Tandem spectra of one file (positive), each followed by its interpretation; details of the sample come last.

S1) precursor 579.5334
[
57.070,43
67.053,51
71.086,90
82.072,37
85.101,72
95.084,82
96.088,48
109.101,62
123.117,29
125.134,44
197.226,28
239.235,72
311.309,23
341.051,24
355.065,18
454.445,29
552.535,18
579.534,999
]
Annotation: Ion formula C37H71O4+; adduct and structure open. Likely class: Glycerolipids. Retention 21.2 min.
Fragment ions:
- 57.070 = C4H9+
- 71.086 = C5H11+
- 85.101 = C6H13+
- 109.101 = C8H13+
- 123.117 = C9H15+
- 197.226 = C14H29+
- 239.235 = C16H31O+
- 579.534 = C37H71O4+ (precursor)

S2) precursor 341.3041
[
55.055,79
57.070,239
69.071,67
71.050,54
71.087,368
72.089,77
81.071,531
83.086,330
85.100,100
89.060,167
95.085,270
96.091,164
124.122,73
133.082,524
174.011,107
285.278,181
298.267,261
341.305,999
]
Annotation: Ion formula C21H41O3+; adduct and structure open. Retention 24.8 min.
Fragment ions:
- 57.070 = C4H9+
- 71.050 = C4H7O+
- 81.071 = C6H9+
- 83.086 = C6H11+
- 85.100 = C6H13+
- 95.085 = C7H11+
- 285.278 = C18H37O2+ loss of C3H4O
- 341.305 = C21H41O3+ (precursor)

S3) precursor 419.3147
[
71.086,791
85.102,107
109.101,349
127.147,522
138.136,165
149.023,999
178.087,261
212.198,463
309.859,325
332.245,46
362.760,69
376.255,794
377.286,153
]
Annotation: Ion formula C26H43O4+; adduct and structure open. Likely class: Benzene and substituted derivatives. Retention 16.1 min.
Fragment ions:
- 71.086 = C5H11+
- 109.101 = C8H13+
- 127.147 = C9H19+
- 149.023 = C8H5O3+
Possible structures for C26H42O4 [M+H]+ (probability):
- Bis(3,5,5-trimethylhexyl) phthalate, CC(CCOC(=O)c1ccccc1C(=O)OCCC(C)CC(C)(C)C)CC(C)(C)C (14%)
- Diisononyl phthalate, CC(C)CCCCCCOC(=O)c1ccccc1C(=O)OCCCCCCC(C)C (9%)
- Octyl decyl phthalate, CCCCCCCCCCOC(=O)c1ccccc1C(=O)OCCCCCCCC (6%)
- bis(3,4,4-trimethylhexyl) benzene-1,2-dicarboxylate, CCC(C)(C)C(C)CCOC(=O)c1ccccc1C(=O)OCCC(C)C(C)(C)CC (3%)
- something else (68%)

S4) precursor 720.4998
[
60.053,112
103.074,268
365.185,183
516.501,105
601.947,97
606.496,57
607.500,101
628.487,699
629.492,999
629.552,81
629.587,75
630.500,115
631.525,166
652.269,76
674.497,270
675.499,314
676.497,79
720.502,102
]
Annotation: Not annotated. Retention 20.1 min.

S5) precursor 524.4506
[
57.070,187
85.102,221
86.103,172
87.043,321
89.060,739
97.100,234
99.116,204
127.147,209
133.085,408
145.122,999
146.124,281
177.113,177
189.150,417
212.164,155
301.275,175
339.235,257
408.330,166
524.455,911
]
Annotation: Ion formula C28H62NO7+; adduct and structure open. Likely class: Organooxygen compounds. Retention 14.7 min.
Fragment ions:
- 57.070 = C4H9+
- 85.102 = C6H13+
- 87.043 = C4H7O2+
- 97.100 = C7H13+
- 99.116 = C7H15+
- 145.122 = C8H17O2+
- 189.150 = C13H19N+•
- 212.164 = C12H22NO2+
- 339.235 = C16H35O7+
- 408.330 = C21H46NO6+
- 524.455 = C28H62NO7+ (precursor)

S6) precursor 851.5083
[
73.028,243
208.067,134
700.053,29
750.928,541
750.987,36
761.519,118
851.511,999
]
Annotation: Unknown. Retention 16.8 min.

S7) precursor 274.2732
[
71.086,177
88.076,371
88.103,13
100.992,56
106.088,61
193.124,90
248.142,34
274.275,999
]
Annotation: Ion formula C16H36NO2+; adduct and structure open. Retention 18.3 min.
Fragment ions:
- 71.086 = C5H11+
- 88.076 = C4H10NO+
- 274.275 = C16H36NO2+ (precursor)
Possible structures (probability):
- Palmitic acid, CCCCCCCCCCCCCCCC(=O)O as [M+NH4]+ (30%)
- Lauryldiethanolamine, CCCCCCCCCCCCN(CCO)CCO as [M+H]+ (30%)
- something else (40%)

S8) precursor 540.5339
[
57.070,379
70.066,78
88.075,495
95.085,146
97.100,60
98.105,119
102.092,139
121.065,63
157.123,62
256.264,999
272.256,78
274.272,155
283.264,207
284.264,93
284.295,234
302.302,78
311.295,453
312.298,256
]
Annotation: Ion formula C34H70NO3+; adduct and structure open. Likely class: Fatty Acyls. Retention 14.9 min.
Fragment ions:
- 57.070 = C4H9+
- 88.075 = C4H10NO+
- 95.085 = C7H11+
- 97.100 = C7H13+
- 102.092 = C5H12NO+
- 121.065 = C8H9O+
- 157.123 = C9H17O2+
- 256.264 = C16H34NO+
- 274.272 = C16H36NO2+
- 283.264 = C18H35O2+
- 284.295 = C18H38NO+
- 311.295 = C20H39O2+

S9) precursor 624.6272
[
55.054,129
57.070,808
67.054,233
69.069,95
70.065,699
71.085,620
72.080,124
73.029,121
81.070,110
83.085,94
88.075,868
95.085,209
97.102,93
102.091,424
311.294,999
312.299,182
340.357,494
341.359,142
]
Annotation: Ion formula C40H82NO3+; adduct and structure open. Likely class: Fatty Acyls. Retention 17.9 min.
Fragment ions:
- 55.054 = C4H7+
- 57.070 = C4H9+
- 67.054 = C5H7+
- 69.069 = C5H9+
- 70.065 = C4H8N+
- 71.085 = C5H11+
- 72.080 = C4H10N+
- 73.029 = C3H5O2+
- 81.070 = C6H9+
- 83.085 = C6H11+
- 88.075 = C4H10NO+
- 95.085 = C7H11+
- 102.091 = C5H12NO+
- 311.294 = C20H39O2+
- 340.357 = C22H46NO+
Possible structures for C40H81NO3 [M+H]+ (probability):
- 2-[2-hydroxyethyl(octadecyl)amino]ethyl octadecanoate, CCCCCCCCCCCCCCCCCCN(CCO)CCOC(=O)CCCCCCCCCCCCCCCCC (48%)
- something else (52%)

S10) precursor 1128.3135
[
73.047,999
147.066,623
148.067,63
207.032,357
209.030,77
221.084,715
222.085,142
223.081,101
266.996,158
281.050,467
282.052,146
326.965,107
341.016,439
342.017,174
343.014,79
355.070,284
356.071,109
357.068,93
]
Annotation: Unknown. Retention 21.1 min.

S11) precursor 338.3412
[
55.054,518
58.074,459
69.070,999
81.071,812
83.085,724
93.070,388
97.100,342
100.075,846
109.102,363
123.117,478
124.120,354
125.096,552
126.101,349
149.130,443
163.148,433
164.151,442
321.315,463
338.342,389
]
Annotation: Ion formula C22H44NO+; adduct and structure open. Retention 15.8 min.
Fragment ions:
- 55.054 = C4H7+
- 69.070 = C5H9+
- 81.071 = C6H9+
- 83.085 = C6H11+
- 93.070 = C7H9+
- 100.075 = C5H10NO+
- 123.117 = C9H15+
- 125.096 = C8H13O+
- 163.148 = C12H19+
- 321.315 = C22H41O+ loss of NH3
- 338.342 = C22H44NO+ (precursor)

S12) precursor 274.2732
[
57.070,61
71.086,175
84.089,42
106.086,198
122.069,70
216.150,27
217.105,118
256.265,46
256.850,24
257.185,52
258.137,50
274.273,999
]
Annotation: Ion formula C16H36NO2+; adduct and structure open. Retention 15.0 min.
Fragment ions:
- 57.070 = C4H9+
- 71.086 = C5H11+
- 106.086 = C4H12NO2+
- 274.273 = C16H36NO2+ (precursor)
Possible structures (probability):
- Dodecyl isobutyrate, CCCCCCCCCCCCOC(=O)C(C)C as [M+NH4]+ (30%)
- Methyl pentadecanoate, CCCCCCCCCCCCCCC(=O)OC as [M+NH4]+ (12%)
- Lauryldiethanolamine, CCCCCCCCCCCCN(CCO)CCO as [M+H]+ (7%)
- something else (51%)

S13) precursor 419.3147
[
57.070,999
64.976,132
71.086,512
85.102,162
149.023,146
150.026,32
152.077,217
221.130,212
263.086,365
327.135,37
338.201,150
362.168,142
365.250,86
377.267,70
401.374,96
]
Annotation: Ion C26H43O4+, likely [M+H]+ of C26H42O4; structure open. Likely class: Benzene and substituted derivatives. Retention 15.3 min.
Fragment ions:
- 57.070 = C4H9+
- 71.086 = C5H11+
- 85.102 = C6H13+
- 149.023 = C8H5O3+
- 377.267 = C23H37O4+ loss of C3H6
Possible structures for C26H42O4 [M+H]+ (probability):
- Maxacalcitol, C=C1C(=CC=C2CCCC3(C)C2CCC3C(C)OCCC(C)(C)O)CC(O)CC1O (44%)
- Diisononyl phthalate, CC(C)CCCCCCOC(=O)c1ccccc1C(=O)OCCCCCCC(C)C (14%)
- Bis(3,5,5-trimethylhexyl) phthalate, CC(CCOC(=O)c1ccccc1C(=O)OCCC(C)CC(C)(C)C)CC(C)(C)C (7%)
- something else (35%)

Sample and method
Organism or sample type: Tolypocladium inflatum
Acquired on: 6545 Q-TOF LC/MS
Preparation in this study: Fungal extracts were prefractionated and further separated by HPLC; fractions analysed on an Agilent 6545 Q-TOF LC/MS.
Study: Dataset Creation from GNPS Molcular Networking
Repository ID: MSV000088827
